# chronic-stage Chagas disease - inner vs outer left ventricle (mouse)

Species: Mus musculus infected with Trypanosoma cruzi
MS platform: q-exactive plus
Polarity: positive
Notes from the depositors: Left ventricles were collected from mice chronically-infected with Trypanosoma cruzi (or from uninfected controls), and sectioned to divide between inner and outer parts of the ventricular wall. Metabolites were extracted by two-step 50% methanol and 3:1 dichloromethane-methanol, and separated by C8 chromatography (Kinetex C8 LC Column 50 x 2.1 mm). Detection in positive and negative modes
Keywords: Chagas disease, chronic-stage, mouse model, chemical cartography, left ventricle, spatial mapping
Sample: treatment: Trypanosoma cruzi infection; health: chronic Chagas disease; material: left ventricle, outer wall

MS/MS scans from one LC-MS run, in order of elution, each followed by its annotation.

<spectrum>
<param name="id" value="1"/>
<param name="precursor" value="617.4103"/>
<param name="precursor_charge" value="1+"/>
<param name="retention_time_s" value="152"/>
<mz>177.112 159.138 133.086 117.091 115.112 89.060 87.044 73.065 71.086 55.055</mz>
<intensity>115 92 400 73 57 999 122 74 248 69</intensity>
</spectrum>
Composition C29H61O13+; not identified further. Class: Organooxygen compounds.
Peak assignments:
- 55.055 C4H7+
- 71.086 C5H11+
- 73.065 C4H9O+
- 87.044 C4H7O2+
- 89.060 C4H9O2+
- 115.112 C7H15O+
- 117.091 C6H13O2+
- 159.138 C9H19O2+

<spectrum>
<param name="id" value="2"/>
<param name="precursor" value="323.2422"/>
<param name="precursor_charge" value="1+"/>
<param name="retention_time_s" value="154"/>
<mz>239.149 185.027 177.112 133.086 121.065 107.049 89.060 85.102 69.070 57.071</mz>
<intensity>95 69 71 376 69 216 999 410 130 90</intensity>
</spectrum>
Ion C16H35O6+, likely [M+H]+ of C16H34O6; structure open.
Ranked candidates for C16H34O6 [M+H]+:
- 2-[2-[2-[2-(2-hexoxyethoxy)ethoxy]ethoxy]ethoxy]ethanol, CCCCCCOCCOCCOCCOCCOCCO 0.30
- CC(C)CCCOCCOCCOCCOCCOCCO 0.13
- CCC(C)CCOCCOCCOCCOCCOCCO 0.10
- other 0.47
Peak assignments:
- 57.071 C4H9+
- 69.070 C5H9+
- 85.102 C6H13+
- 89.060 C4H9O2+
- 107.049 C7H7O+
- 121.065 C8H9O+
- 239.149 C10H23O6+ (loss of C6H12)

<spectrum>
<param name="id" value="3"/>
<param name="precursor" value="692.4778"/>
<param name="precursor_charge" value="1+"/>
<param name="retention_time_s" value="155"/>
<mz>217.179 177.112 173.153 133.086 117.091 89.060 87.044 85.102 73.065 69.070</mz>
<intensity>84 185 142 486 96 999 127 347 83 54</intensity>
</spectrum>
Ion C32H70NO14+, likely [M+NH4]+ of C32H66O14; structure open. Class: Organooxygen compounds.
Ranked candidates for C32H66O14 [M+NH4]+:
- CCCCCCOCCOCCOCCOCCOCCOCCOCCOCCOCCOCCOCCOCCOCCO (in silico) 0.16
- other 0.84
Peak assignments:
- 69.070 C5H9+
- 73.065 C4H9O+
- 85.102 C6H13+
- 87.044 C4H7O2+
- 89.060 C4H9O2+
- 117.091 C6H13O2+
- 173.153 C10H21O2+
- 217.179 C12H25O3+

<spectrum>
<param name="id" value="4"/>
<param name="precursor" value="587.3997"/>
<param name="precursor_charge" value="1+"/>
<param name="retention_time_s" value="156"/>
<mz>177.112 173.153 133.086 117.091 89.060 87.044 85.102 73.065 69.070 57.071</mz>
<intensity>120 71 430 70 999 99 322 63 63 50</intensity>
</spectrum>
Composition C28H59O12+; not identified further.
Peak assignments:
- 57.071 C4H9+
- 69.070 C5H9+
- 73.065 C4H9O+
- 85.102 C6H13+
- 87.044 C4H7O2+
- 89.060 C4H9O2+
- 117.091 C6H13O2+
- 173.153 C10H21O2+

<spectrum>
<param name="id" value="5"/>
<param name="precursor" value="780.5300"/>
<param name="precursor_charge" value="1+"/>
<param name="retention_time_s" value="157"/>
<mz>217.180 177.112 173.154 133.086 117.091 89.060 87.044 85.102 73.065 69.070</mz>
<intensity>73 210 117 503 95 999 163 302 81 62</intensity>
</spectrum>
Ion C36H78NO16+, likely [M+NH4]+ of C36H74O16; structure open. Class: Organooxygen compounds.
Ranked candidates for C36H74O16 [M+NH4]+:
- CCCCCCOCCOCCOCCOCCOCCOCCOCCOCCOCCOCCOCCOCCOCCOCCOCCO 0.48
- other 0.52
Peak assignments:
- 69.070 C5H9+
- 73.065 C4H9O+
- 85.102 C6H13+
- 87.044 C4H7O2+
- 89.060 C4H9O2+
- 117.091 C6H13O2+
- 173.154 C10H21O2+
- 217.180 C12H25O3+

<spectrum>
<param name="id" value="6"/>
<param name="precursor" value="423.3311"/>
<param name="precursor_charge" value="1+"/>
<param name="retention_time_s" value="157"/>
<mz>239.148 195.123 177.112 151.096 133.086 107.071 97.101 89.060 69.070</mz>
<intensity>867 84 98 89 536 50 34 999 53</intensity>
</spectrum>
Ion C22H47O7+, likely [M+H]+ of C22H46O7; structure open.
Ranked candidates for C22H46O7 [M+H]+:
- OCCCCCCCCCCCCOCCOCCOCCOCCOCCO 0.28
- other 0.72
Peak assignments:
- 69.070 C5H9+
- 89.060 C4H9O2+
- 107.071 C4H11O3+
- 151.096 C6H15O4+
- 195.123 C8H19O5+
- 239.148 C10H23O6+ (loss of C12H24O)

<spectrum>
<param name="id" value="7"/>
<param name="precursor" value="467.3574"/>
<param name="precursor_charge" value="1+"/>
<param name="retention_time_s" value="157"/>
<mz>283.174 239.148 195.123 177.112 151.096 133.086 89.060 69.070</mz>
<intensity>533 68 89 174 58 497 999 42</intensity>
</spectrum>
Ion C24H51O8+, likely [M+H]+ of C24H50O8; structure open.
Ranked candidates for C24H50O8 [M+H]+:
- OCCCCCCCCCCCCOCCOCCOCCOCCOCCOCCO 0.27
- CCCCCCCCCCC(O)COCCOCCOCCOCCOCCOCCO 0.06
- CCCCCCCCCCCC(O)OCCOCCOCCOCCOCCOCCO (in silico) 0.06
- other 0.61
Peak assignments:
- 69.070 C5H9+
- 89.060 C4H9O2+
- 151.096 C6H15O4+
- 195.123 C8H19O5+
- 239.148 C10H23O6+
- 283.174 C12H27O7+ (loss of C12H24O)

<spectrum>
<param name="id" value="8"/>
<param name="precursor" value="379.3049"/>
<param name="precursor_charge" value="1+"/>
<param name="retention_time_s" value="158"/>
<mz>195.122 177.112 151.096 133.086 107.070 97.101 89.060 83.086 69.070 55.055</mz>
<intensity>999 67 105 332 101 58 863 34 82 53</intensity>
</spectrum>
Ion C20H43O6+, likely [M+H]+ of C20H42O6; structure open.
Ranked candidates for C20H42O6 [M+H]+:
- OCCCCCCCCCCCCOCCOCCOCCOCCO 0.24
- other 0.76
Peak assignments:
- 55.055 C4H7+
- 69.070 C5H9+
- 89.060 C4H9O2+
- 97.101 C7H13+
- 107.070 C4H11O3+
- 151.096 C6H15O4+
- 195.122 C8H19O5+ (loss of C12H24O)

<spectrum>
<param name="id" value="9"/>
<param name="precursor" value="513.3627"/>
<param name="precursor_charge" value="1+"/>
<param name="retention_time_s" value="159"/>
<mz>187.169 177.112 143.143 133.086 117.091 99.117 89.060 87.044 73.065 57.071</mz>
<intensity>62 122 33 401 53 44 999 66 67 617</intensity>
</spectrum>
Composition C25H53O10+; not identified further. Another ion of the same compound would help confirm this.
Peak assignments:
- 57.071 C4H9+
- 73.065 C4H9O+
- 87.044 C4H7O2+
- 89.060 C4H9O2+
- 99.117 C7H15+
- 117.091 C6H13O2+
- 187.169 C11H23O2+

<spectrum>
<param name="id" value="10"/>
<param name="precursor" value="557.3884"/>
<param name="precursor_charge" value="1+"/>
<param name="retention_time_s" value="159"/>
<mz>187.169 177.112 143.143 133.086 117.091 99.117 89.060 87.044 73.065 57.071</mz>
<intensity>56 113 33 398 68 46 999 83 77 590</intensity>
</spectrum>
Composition C27H57O11+; not identified further. Class: Organooxygen compounds.
Peak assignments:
- 57.071 C4H9+
- 73.065 C4H9O+
- 87.044 C4H7O2+
- 89.060 C4H9O2+
- 99.117 C7H15+
- 117.091 C6H13O2+
- 187.169 C11H23O2+

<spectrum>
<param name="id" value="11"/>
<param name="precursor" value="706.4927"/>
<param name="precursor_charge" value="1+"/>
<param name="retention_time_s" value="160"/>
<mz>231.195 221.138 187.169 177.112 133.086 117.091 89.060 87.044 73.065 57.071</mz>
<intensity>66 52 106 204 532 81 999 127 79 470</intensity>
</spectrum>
Ion C33H72NO14+, likely [M+NH4]+ of C33H68O14; structure open.
Ranked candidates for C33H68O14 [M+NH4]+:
- CCCCCCCOCCOCCOCCOCCOCCOCCOCCOCCOCCOCCOCCOCCOCCO (in silico) 0.19
- other 0.81
Peak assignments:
- 57.071 C4H9+
- 73.065 C4H9O+
- 87.044 C4H7O2+
- 89.060 C4H9O2+
- 117.091 C6H13O2+
- 187.169 C11H23O2+
- 221.138 C10H21O5+
- 231.195 C13H27O3+

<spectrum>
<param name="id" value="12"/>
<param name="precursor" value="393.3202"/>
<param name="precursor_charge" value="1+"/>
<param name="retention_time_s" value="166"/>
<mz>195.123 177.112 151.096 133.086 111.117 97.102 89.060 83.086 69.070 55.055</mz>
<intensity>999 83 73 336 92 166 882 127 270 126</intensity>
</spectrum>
Ion C21H45O6+, likely [M+H]+ of C21H44O6; structure open.
Peak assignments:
- 55.055 C4H7+
- 69.070 C5H9+
- 83.086 C6H11+
- 97.102 C7H13+
- 111.117 C8H15+
- 151.096 C6H15O4+
- 195.123 C8H19O5+ (loss of C13H26O)

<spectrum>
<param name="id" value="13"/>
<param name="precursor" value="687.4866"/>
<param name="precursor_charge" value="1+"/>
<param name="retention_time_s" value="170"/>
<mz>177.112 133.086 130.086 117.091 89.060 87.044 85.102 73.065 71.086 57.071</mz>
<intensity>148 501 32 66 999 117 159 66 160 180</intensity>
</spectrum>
Composition C34H71O13+; not identified further.
Peak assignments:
- 57.071 C4H9+
- 71.086 C5H11+
- 73.065 C4H9O+
- 85.102 C6H13+
- 87.044 C4H7O2+
- 89.060 C4H9O2+
- 117.091 C6H13O2+

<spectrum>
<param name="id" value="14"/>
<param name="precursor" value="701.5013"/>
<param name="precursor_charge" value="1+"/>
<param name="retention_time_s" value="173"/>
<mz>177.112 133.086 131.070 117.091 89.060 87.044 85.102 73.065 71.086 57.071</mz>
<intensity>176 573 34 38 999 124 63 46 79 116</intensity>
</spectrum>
Composition C35H73O13+; not identified further. Class: Organooxygen compounds.
Peak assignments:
- 57.071 C4H9+
- 71.086 C5H11+
- 73.065 C4H9O+
- 85.102 C6H13+
- 87.044 C4H7O2+
- 89.060 C4H9O2+

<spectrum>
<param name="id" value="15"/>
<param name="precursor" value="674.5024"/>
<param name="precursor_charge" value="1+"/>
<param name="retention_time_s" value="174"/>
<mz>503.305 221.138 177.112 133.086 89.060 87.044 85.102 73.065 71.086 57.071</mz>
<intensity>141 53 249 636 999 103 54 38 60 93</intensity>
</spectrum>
Ion C33H72NO12+, likely [M+NH4]+ of C33H68O12; structure open.
Ranked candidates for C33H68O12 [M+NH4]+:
- CCCCCCCCCCCOCCOCCOCCOCCOCCOCCOCCOCCOCCOCCOCCO 0.26
- CCCCCCCCCC(C)OCCOCCOCCOCCOCCOCCOCCOCCOCCOCCOCCO (in silico) 0.04
- other 0.70
Peak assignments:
- 57.071 C4H9+
- 71.086 C5H11+
- 85.102 C6H13+
- 87.044 C4H7O2+
- 89.060 C4H9O2+
- 221.138 C10H21O5+
- 503.305 C22H47O12+ (loss of C11H25N)

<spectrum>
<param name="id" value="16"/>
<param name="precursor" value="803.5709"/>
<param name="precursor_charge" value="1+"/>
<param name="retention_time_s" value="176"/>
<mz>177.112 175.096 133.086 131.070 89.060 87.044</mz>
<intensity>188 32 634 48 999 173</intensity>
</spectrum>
Composition C40H83O15+; not identified further.
Peak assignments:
- 87.044 C4H7O2+
- 89.060 C4H9O2+
- 131.070 C6H11O3+

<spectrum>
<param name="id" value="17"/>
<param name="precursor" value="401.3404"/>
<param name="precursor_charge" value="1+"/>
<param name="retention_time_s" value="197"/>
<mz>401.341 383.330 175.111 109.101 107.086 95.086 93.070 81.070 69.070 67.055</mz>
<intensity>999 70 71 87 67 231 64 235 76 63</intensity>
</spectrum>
Ion C27H45O2+, likely [M+H]+ of C27H44O2; structure open.
Ranked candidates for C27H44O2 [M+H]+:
- 7-Oxocholesterol, CC(C)CCCC(C)C1CCC2C3C(=O)C=C4CC(O)CCC4(C)C3CCC12C 0.30
- 7-Dehydrocholesterol 5,6-oxide, CC(C)CCCC(C)C1CCC2C3=CC4OC45CC(O)CCC5(C)C3CCC21C 0.08
- C=C1CC(O)C(O)CC1=CC=C1CCCC2(C)C1CCC2C(C)CCCC(C)C 0.06
- alfacalcidol, C=C1C(=CC=C2CCCC3(C)C2CCC3C(C)CCCC(C)C)CC(O)CC1O 0.06
- CC(C)CCCC(C)C1CCC2C3CC(=O)C4C(=O)CCCC4(C)C3CCC12C 0.04
- other 0.46
Peak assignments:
- 67.055 C5H7+
- 69.070 C5H9+
- 81.070 C6H9+
- 93.070 C7H9+
- 95.086 C7H11+
- 107.086 C8H11+
- 109.101 C8H13+
- 175.111 C12H15O+
- 383.330 C27H43O+ (loss of H2O)
- 401.341 C27H45O2+ (precursor)

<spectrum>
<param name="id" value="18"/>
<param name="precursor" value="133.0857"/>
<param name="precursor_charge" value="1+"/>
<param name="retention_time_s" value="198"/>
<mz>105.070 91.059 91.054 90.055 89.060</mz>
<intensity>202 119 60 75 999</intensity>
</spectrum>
Composition C6H13O3+; not identified further. May be an in-source fragment.
Peak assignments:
- 89.060 C4H9O2+ (loss of C2H4O)

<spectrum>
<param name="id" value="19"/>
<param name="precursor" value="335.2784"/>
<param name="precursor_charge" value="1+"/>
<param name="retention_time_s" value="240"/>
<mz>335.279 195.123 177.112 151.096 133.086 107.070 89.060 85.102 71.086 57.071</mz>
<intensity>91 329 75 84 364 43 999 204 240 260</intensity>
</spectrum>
Composition C18H39O5+; not identified further.
Peak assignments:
- 57.071 C4H9+
- 71.086 C5H11+
- 85.102 C6H13+
- 107.070 C4H11O3+
- 151.096 C6H15O4+ (loss of C12H24O)
- 195.123 C8H19O5+ (loss of C10H20)
- 335.279 C18H39O5+ (precursor)

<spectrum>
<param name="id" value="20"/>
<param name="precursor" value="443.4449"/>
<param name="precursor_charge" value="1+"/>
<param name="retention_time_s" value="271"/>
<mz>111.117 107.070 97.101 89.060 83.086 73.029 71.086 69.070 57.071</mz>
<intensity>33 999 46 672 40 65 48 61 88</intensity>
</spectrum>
Ion C28H59O3+, likely [M+H]+ of C28H58O3; structure open.
Ranked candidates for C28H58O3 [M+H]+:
- CCCCCCCCCCCCCCCCCCCCCCCCOCCOCCO (in silico) 0.17
- 1-[2-(2-dodecoxyethoxy)ethoxy]dodecane, CCCCCCCCCCCCOCCOCCOCCCCCCCCCCCC 0.04
- other 0.79
Peak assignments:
- 57.071 C4H9+
- 69.070 C5H9+
- 71.086 C5H11+
- 73.029 C3H5O2+
- 83.086 C6H11+
- 97.101 C7H13+
- 107.070 C4H11O3+

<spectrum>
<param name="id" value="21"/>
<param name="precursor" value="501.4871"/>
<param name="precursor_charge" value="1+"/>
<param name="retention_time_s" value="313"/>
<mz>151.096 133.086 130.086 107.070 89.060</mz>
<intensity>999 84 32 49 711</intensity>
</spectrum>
Ion formula probably C31H65O4+.
Peak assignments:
- 107.070 C4H11O3+
- 151.096 C6H15O4+

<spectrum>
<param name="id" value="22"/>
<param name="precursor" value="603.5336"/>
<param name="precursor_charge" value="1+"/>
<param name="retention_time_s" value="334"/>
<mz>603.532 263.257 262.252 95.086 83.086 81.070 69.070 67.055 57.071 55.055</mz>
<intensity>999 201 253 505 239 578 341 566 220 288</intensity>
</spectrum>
Ion C39H71O4+, likely [M+H-H2O]+ of C39H72O5; structure open.
Peak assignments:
- 55.055 C4H7+
- 57.071 C4H9+
- 67.055 C5H7+
- 69.070 C5H9+
- 81.070 C6H9+
- 83.086 C6H11+
- 95.086 C7H11+
- 603.532 C39H71O4+ (precursor)

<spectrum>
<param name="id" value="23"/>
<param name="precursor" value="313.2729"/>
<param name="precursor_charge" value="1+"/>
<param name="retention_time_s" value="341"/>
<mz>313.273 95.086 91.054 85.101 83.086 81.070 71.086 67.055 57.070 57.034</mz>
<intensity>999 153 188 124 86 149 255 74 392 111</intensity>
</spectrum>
Lipid MG 16:0 (C19H38O4, [M+H-H2O]+); chains and positions are not fixed.
Peak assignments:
- 57.034 C3H5O+
- 57.070 C4H9+
- 67.055 C5H7+
- 71.086 C5H11+
- 81.070 C6H9+
- 83.086 C6H11+
- 85.101 C6H13+
- 91.054 C7H7+
- 95.086 C7H11+
- 313.273 C19H37O3+ (precursor)

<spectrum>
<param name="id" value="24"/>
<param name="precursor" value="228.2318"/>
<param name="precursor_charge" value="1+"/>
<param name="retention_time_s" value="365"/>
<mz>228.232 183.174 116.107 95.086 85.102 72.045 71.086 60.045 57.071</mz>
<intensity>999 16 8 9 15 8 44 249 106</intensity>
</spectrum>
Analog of 1-Dodecyl-2-pyrrolidinone (CCCCCCCCCCCCN1CCCC1=O); mass difference -26.0157, -C2H2. Ion C14H30NO+, neutral C14H29NO. Probably C2H2 fewer; the site is not known. The link is tentative.
Peak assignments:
- 57.071 C4H9+ (loss of C10H21NO)
- 60.045 C2H6NO+ (loss of C12H24)
- 71.086 C5H11+ (loss of C9H19NO)
- 72.045 C3H6NO+ (loss of C11H24)
- 85.102 C6H13+ (loss of C8H17NO)
- 116.107 C6H14NO+ (loss of C8H16)
- 228.232 C14H30NO+ (precursor)
